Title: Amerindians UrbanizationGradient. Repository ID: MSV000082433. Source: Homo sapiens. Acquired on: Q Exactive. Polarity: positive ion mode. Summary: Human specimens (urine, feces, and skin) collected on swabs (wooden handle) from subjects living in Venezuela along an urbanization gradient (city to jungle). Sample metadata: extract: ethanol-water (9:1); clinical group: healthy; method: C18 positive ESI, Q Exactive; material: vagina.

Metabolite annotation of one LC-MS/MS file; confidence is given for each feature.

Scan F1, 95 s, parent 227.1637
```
69.034:19 C4H5O+
71.050:17 C4H7O+
85.065:12 C5H9O+
95.049:10 C6H7O+
95.086:12 C7H11+
99.044:25 C5H7O2+
99.080:12 C6H11O+
107.085:14 C8H11+
109.065:15 C7H9O+
109.101:33 C8H13+
121.101:11
123.081:32
125.060:17 C7H9O2+
125.096:100
127.112:10 C8H15O+
133.101:14
149.096:14 C10H13O+ loss of C3H10O2
151.112:38 C10H15O+ loss of C3H8O2
167.071:15
183.031:12
191.143:14 C13H19O+ loss of 2 H2O
209.154:27 C13H21O2+ loss of H2O
```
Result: Ion formula C13H23O3+; adduct and structure open. (p = 1.00)

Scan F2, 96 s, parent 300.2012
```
89.060:100 C4H9O2+ (*CCOCCO)
133.086:58
177.112:16
195.123:4 C8H19O5+ (*OCCOCCOCCOCCO)
210.044:5
236.023:5
251.125:5
254.034:7
281.136:8
283.175:43 C12H27O7+ loss of NH3
```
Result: Best structure, with high confidence: Hexaethylene glycol, OCCOCCOCCOCCOCCOCCO (C12H26O7, [M+NH4]+). Class: Organooxygen compounds. (p = 0.93).
Candidates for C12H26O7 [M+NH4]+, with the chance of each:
- Hexaethylene glycol, OCCOCCOCCOCCOCCOCCO (0.93)
- not listed (0.07)

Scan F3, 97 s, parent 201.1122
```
71.049:9 C4H7O+
81.070:11 C6H9+
93.070:10 C7H9+
95.049:5 C6H7O+
95.086:17 C7H11+
97.065:9 C6H9O+
99.044:100 C5H7O2+
109.101:8 C8H13+ loss of C2H4O4
119.086:12 C9H11+ loss of CH6O4
123.080:21
125.060:15 C7H9O2+ loss of C3H8O2
127.075:20 C7H11O2+ loss of C3H6O2
137.096:27 C9H13O+ loss of CH2O2 + H2O
141.091:17 C8H13O2+ loss of C2H4O2
147.081:8 C10H11O+ loss of 3 H2O
155.107:33 C9H15O2+ loss of CH2O2
165.091:38 C10H13O2+ loss of 2 H2O
169.013:4
183.102:66 C10H15O3+ loss of H2O
```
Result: Likely formula C10H16O4 ([M+H]+, ion C10H17O4+). (p = 0.91).
Candidates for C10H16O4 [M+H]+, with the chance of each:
- 6,9-dioxo-decanoic acid, CC(=O)CCC(=O)CCCCC(=O)O (0.31)
- not listed (0.69)

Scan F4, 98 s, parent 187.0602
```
56.965:7
74.024:11
81.070:25 C6H9+
85.029:11 C4H5O2+
95.086:12
99.044:6 C5H7O2+ loss of C3H4O3
99.080:11 C6H11O+ loss of C2O4
107.086:5
109.029:8 C6H5O2+ loss of C2H6O3
109.065:18 C7H9O+ loss of CH2O4
111.044:10 C6H7O2+ loss of C2H4O3
123.081:32
123.117:5
126.063:5
127.039:51 C6H7O3+ loss of C2H4O2
127.075:12
141.055:19 C7H9O3+ loss of CH2O2
141.091:8
151.076:26
154.058:15
155.034:100 C7H7O4+ loss of CH4O
169.086:19
```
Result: Likely formula C8H10O5 ([M+H]+, ion C8H11O5+). (p = 0.80).
Candidates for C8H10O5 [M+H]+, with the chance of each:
- methyl 2-(3-methoxy-5-oxo-2H-furan-2-yl)acetate, COC(=O)CC1OC(=O)C=C1OC (0.18)
- not listed (0.82)

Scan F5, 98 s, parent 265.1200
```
83.061:4 C4H7N2+
84.045:20 C4H6NO+
91.054:15 C7H7+ benzyl/tropylium
129.066:12 C5H9N2O2+
130.050:100 C5H8NO3+ (*C(CCC(N)=O)C(=O)O)
136.076:16 C8H10NO+ (*NC(=O)Cc1ccccc1)
147.077:11 C5H11N2O3+ (*NC(CCC(N)=O)C(=O)O)
```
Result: C13H16N2O4, seen as [M+H]+. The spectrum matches Phenylacetylglutamine, N(C(=O)Cc1ccccc1)C(CCC(N)=O)C(=O)O (MSI level 2). Class: Carboxylic acids and derivatives.

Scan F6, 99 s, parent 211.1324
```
71.050:14 C4H7O+
93.070:9 C7H9+
95.049:40 C6H7O+
95.086:6 C7H11+
99.044:100 C5H7O2+
105.070:4 C8H9+
107.086:5 C8H11+
109.065:26 C7H9O+
111.080:4 C7H11O+
123.081:6
133.101:10
135.081:14
151.076:5 C9H11O2+ loss of C3H8O
151.112:11 C10H15O+ loss of C2H4O2
153.091:15 C9H13O2+ loss of C3H6O
169.123:26 C10H17O2+ loss of C2H2O
175.112:5 C12H15O+ loss of 2 H2O
193.086:6
193.120:5
```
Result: Ion formula C12H19O3+; adduct and structure open. (p = 1.00)

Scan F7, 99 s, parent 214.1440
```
71.050:26 C4H7O+
81.070:35 C6H9+
85.065:34 C5H9O+
91.054:31 C7H7+
93.070:39 C7H9+
95.049:33 C6H7O+
95.086:38 C7H11+
99.044:24 C5H7O2+
107.049:45 C7H7O+
107.086:51 C8H11+
109.065:39 C7H9O+
125.096:35
135.081:77
140.047:74 C7H8O3+•
149.096:24 C10H13O+ loss of CH7NO2
150.008:26
153.091:68 C9H13O2+ loss of C2H7NO
155.070:100 C8H11O3+ loss of C3H9N
156.074:28
163.039:58
164.043:28
195.101:33
```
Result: Likely formula C11H16O3 ([M+NH4]+, ion C11H20NO3+). (p = 0.97)

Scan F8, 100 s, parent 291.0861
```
123.044:52 C7H7O2+
139.039:100 C7H7O3+
147.044:19 C9H7O2+
161.060:5 C10H9O2+
165.055:17 C9H9O3+
207.065:9 C11H11O4+ loss of C4H4O2
291.087:4 C15H15O6+ (precursor)
```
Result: C15H14O6, seen as [M+H]+. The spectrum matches epicatechin, Oc1cc(O)c2c(c1)OC(c1ccc(O)c(O)c1)C(O)C2 (MSI level 2). Could also be 3`,4,4`,5,7-Pentahydroxyflavan (Oc1cc(O)c2c(c1)OC(c1ccc(O)c(O)c1)CC2O).

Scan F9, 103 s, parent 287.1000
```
69.034:3 C4H5O+
85.028:2 C4H5O2+
97.028:3 C5H5O2+
97.065:2 C6H9O+
111.081:2 C7H11O+
123.053:15 C4H8N2NaO+
125.060:7 C7H9O2+
137.060:2 C8H9O2+
151.048:5 C5H8N2NaO2+
152.032:7 C5H7NNaO3+
153.055:6 C8H9O3+
169.059:5 C5H10N2NaO3+
185.081:10 C9H13O4+
209.117:4
217.038:2
234.990:3
242.079:5 C12H13NNaO3+ loss of CH3NO
254.089:4
259.048:2
259.086:3
270.074:21 C13H13NNaO4+ loss of NH3
287.100:100 C13H16N2NaO4+ (precursor)
```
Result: [M+Na]+ of C13H16N2O4: Phenylacetylglutamine, NC(=O)CCC(NC(=O)Cc1ccccc1)C(=O)O, or an isomer much like it. (p = 0.91).
Candidates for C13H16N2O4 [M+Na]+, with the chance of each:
- Phenylacetylglutamine, NC(=O)CCC(NC(=O)Cc1ccccc1)C(=O)O (0.33)
- not listed (0.67)

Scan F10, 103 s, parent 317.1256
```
81.034:17 C5H5O+
102.091:97
115.039:11 C5H7O3+
123.044:16 C7H7O2+
123.117:18 C9H15+
153.055:15 C8H9O3+
165.055:53 C9H9O3+
167.070:30 C9H11O3+
170.058:17 C8H10O4+•
178.063:19 C10H10O3+•
182.058:29 C9H10O4+•
185.081:28 C9H13O4+
194.058:100 C10H10O4+•
195.064:10
197.081:63 C10H13O4+
209.081:65 C11H13O4+
221.081:13 C12H13O4+ loss of C2H8O4
227.092:17 C11H15O5+ loss of C3H6O3
235.097:16 C13H15O4+ loss of CH6O4
251.092:19 C13H15O5+ loss of CH6O3
263.091:43 C14H15O5+ loss of 3 H2O
281.102:19 C14H17O6+ loss of 2 H2O
```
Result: Likely formula C14H20O8 ([M+H]+, ion C14H21O8+). (p = 0.94)

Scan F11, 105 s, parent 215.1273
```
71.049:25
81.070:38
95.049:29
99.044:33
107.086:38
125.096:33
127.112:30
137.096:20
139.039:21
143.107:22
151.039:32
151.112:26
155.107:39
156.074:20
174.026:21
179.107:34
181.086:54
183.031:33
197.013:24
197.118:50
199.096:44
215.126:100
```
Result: Unassigned.

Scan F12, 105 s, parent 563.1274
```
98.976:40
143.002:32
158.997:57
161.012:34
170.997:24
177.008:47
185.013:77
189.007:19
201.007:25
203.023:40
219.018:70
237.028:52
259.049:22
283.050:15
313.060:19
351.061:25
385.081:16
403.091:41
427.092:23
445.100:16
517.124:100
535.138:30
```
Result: Unassigned.

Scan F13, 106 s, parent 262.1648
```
81.070:47 C6H9+
95.086:17 C7H11+
99.044:19 C5H7O2+
101.060:20 C5H9O2+
103.039:31 C4H7O3+
111.080:15 C7H11O+
116.071:24
120.081:16
123.081:19
149.096:17 C10H13O+
163.112:25 C11H15O+ loss of CH9NO4
167.107:48 C10H15O2+ loss of C2H9NO3
179.107:31 C11H15O2+ loss of CH9NO3
181.050:42
181.122:29 C11H17O2+ loss of CH7NO3
191.107:40 C12H15O2+ loss of H9NO3
197.117:42 C11H17O3+ loss of CH7NO2
209.117:100 C12H17O3+ loss of 2 H2O + NH3
221.079:15
227.093:18
227.128:63 C12H19O4+ loss of H2O + NH3
245.138:76 C12H21O5+ loss of NH3
```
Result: Ion formula C12H24NO5+; adduct and structure open. (p = 1.00)

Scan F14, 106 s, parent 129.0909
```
55.018:5 C3H3O+ loss of C4H10O
55.055:60 C4H7+ loss of C3H6O2
56.965:4
69.070:45 C5H9+ loss of C2H4O2
83.086:100 C6H11+ loss of CH2O2
84.045:8
86.007:4
97.008:5
111.081:10 C7H11O+ loss of H2O
129.091:4 C7H13O2+ (precursor)
```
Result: Likely formula C7H12O2 ([M+H]+, ion C7H13O2+). (p = 0.92).
Candidates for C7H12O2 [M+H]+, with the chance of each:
- CCC1CCCC(=O)O1 (0.04)
- 4-butan-2-yloxetan-2-one, CCC(C)C1CC(=O)O1 (0.04)
- CC1CCC(=O)OC1C (0.04)
- not listed (0.88)

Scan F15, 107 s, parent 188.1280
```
56.965:30
79.054:20 C6H7+
81.070:46 C6H9+
93.070:15 C7H9+ loss of C2H9NO3
95.086:46 C7H11+ loss of C2H7NO3
99.044:17 C5H7O2+ loss of C4H11NO
105.070:16 C8H9+ loss of CH9NO3
107.086:29 C8H11+ loss of CH7NO3
113.964:17
123.081:100
124.084:26
125.096:26
127.039:17
135.080:30
141.091:60 C8H13O2+ loss of CH5NO
145.052:16
151.076:32
153.031:18
153.091:52 C9H13O2+ loss of H2O + NH3
155.034:23
167.071:22
169.086:19
```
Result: Likely formula C9H14O3 ([M+NH4]+, ion C9H18NO3+). (p = 0.98)

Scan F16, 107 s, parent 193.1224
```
59.050:24 C3H7O+
71.049:4 C4H7O+
91.054:9 C7H7+
93.070:19 C7H9+
95.049:4 C6H7O+ loss of C6H10O
99.044:6 C5H7O2+ loss of C7H10
105.070:13 C8H9+ loss of C4H8O2
107.086:12 C8H11+ loss of C4H6O2
107.960:5
109.065:5 C7H9O+ loss of C5H8O
119.085:5 C9H11+ loss of C3H6O2
123.080:6
133.065:9 C9H9O+ loss of C3H8O
133.101:29
135.045:5 C8H7O2+ loss of C4H10
135.080:100
147.080:6 C10H11O+ loss of C2H6O
151.112:6 C10H15O+ loss of C2H2O
161.060:7
175.112:12 C12H15O+ loss of H2O
179.034:4
193.122:9 C12H17O2+ (precursor)
```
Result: Ion formula C12H17O2+; adduct and structure open. (p = 1.00)

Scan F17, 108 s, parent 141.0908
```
55.018:11 C3H3O+ loss of C5H10O
56.965:19
67.055:19 C5H7+ loss of C3H6O2
69.070:17 C5H9+ loss of C3H4O2
71.050:23 C4H7O+ loss of C4H6O
72.937:10
74.097:11
79.055:9 C6H7+ loss of C2H6O2
81.070:31 C6H9+ loss of C2H4O2
95.049:29 C6H7O+ loss of C2H6O
95.086:65 C7H11+ loss of CH2O2
97.065:100 C6H9O+ loss of C2H4O
97.991:10
99.044:16 C5H7O2+ loss of C3H6
113.036:9
113.096:12 C7H13O+ loss of CO
113.964:29
116.002:8
116.966:9
123.081:21
131.974:12
141.091:15 C8H13O2+ (precursor)
```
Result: Ion formula C8H13O2+; adduct and structure open. (p = 0.99)

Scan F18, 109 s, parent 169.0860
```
65.039:5 C5H5+
67.055:5 C5H7+
79.054:12 C6H7+ loss of C3H6O3
81.070:17 C6H9+ loss of C3H4O3
95.086:54 C7H11+ loss of C2H2O3
97.065:8 C6H9O+ loss of C3H4O2
99.044:17 C5H7O2+ loss of C4H6O
105.070:14 C8H9+ loss of CH2O2 + H2O
109.028:13 C6H5O2+ loss of C3H8O
109.065:12 C7H9O+ loss of C2H4O2
111.044:28 C6H7O2+ loss of C3H6O
123.081:100
124.084:4
125.060:19 C7H9O2+ loss of C2H4O
126.031:8
141.055:41 C7H9O3+ loss of C2H4
141.091:25 C8H13O2+ loss of CO
151.039:4
151.075:23 C9H11O2+ loss of H2O
169.086:21 C9H13O3+ (precursor)
```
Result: Ion formula C9H13O3+; adduct and structure open. (p = 1.00)

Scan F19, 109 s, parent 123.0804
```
56.965:28
67.055:6 C5H7+ loss of C3H4O
70.013:13
79.018:100 C5H3O+ loss of C3H8
79.054:5 C6H7+ loss of C2H4O
81.070:6 C6H9+ loss of C2H2O
88.023:56
95.049:12 C6H7O+ loss of C2H4
95.086:11 C7H11+ loss of CO
123.080:17
```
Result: Likely formula C8H10O ([M+H]+, ion C8H11O+). (p = 0.98)

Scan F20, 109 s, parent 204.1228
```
55.055:10 C4H7+
57.034:5 C3H5O+
67.055:4 C5H7+
69.070:6 C5H9+
79.054:5 C6H7+
81.070:12 C6H9+
83.086:30 C6H11+
93.070:6 C7H9+
95.086:18 C7H11+
105.070:9 C8H9+ loss of CH9NO4
111.081:10 C7H11O+ loss of C2H7NO3
123.080:100
141.091:26 C8H13O2+ loss of CH5NO2
151.076:84 C9H11O2+ loss of 2 H2O + NH3
169.086:64 C9H13O3+ loss of H2O + NH3
187.097:75 C9H15O4+ loss of NH3
```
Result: Likely formula C9H14O4 ([M+NH4]+, ion C9H18NO4+). (p = 0.96)

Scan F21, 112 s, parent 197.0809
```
73.029:31 C3H5O2+
125.060:31 C7H9O2+ loss of C3H4O2
151.039:100 C8H7O3+ loss of C2H6O
151.075:5 C9H11O2+ loss of CH2O2
179.070:37 C10H11O3+ loss of H2O
197.081:13 C10H13O4+ (precursor)
```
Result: Ion formula C10H13O4+; adduct and structure open. (p = 1.00)

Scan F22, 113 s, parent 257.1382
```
81.070:12 C6H9+
85.065:11 C5H9O+
95.049:13 C6H7O+
95.086:11 C7H11+
97.065:12 C6H9O+
99.044:37 C5H7O2+
105.070:20 C8H9+
107.086:16 C8H11+
111.081:16 C7H11O+
123.081:18
125.096:11
133.065:65 C9H9O+
137.060:100 C8H9O2+
141.091:18 C8H13O2+
153.091:9 C9H13O2+
163.112:10 C11H15O+ loss of C2H6O4
165.091:36 C10H13O2+ loss of C3H8O3
181.086:10 C10H13O3+ loss of C3H8O2
221.118:12 C13H17O3+ loss of 2 H2O
239.127:13 C13H19O4+ loss of H2O
241.107:10 C12H17O5+ loss of CH4
257.137:13 C13H21O5+ (precursor)
```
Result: Likely formula C13H20O5 ([M+H]+, ion C13H21O5+). (p = 0.82)

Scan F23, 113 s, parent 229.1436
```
71.049:10 C4H7O+
93.070:7 C7H9+
95.049:70 C6H7O+
95.086:5 C7H11+
99.044:100 C5H7O2+
109.065:27 C7H9O+
111.080:4 C7H11O+
133.101:8
135.080:15
151.112:15 C10H15O+ loss of C2H6O3
153.091:28 C9H13O2+ loss of C3H8O2
169.122:34 C10H17O2+ loss of C2H4O2
175.112:4 C12H15O+ loss of 3 H2O
193.122:5 C12H17O2+ loss of 2 H2O
211.133:9 C12H19O3+ loss of H2O
```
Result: Likely formula C12H20O4 ([M+H]+, ion C12H21O4+). (p = 0.96)

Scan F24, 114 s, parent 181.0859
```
56.965:11
71.050:6 C4H7O+
79.055:5 C6H7+
83.049:6 C5H7O+ loss of C5H6O2
93.070:16 C7H9+ loss of C3H4O3
95.049:28 C6H7O+ loss of C4H6O2
97.065:6 C6H9O+ loss of C4H4O2
99.044:28 C5H7O2+ loss of C5H6O
107.086:15 C8H11+ loss of C2H2O3
111.081:10 C7H11O+ loss of C3H2O2
117.070:7 C9H9+ loss of CH2O2 + H2O
121.065:16 C8H9O+ loss of C2H4O2
121.101:13
123.080:13
135.080:47
137.036:10
139.075:6 C8H11O2+ loss of C2H2O
153.091:11 C9H13O2+ loss of CO
163.076:100 C10H11O2+ loss of H2O
163.112:5
164.107:11
181.086:50 C10H13O3+ (precursor)
```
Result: Ion formula C10H13O3+; adduct and structure open. (p = 1.00)

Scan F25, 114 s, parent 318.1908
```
85.065:9 C5H9O+
93.070:13 C7H9+
95.049:19 C6H7O+
99.044:40 C5H7O2+
101.060:9 C5H9O2+
109.065:13 C7H9O+
111.080:7 C7H11O+
123.080:8
137.096:10 C9H13O+
149.096:8 C10H13O+
153.091:13 C9H13O2+
165.091:10 C10H13O2+
167.107:13 C10H15O2+
181.086:8
183.102:29 C10H15O3+
187.111:8 C13H15O+
205.122:13 C13H17O2+
207.102:9 C12H15O3+
219.139:7 C14H19O2+ loss of CH9NO4
247.133:25 C15H19O3+ loss of H9NO3
265.143:100 C15H21O4+ loss of 2 H2O + NH3
283.154:24 C15H23O5+ loss of H2O + NH3
```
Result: Likely formula C15H24O6 ([M+NH4]+, ion C15H28NO6+). (p = 0.97)
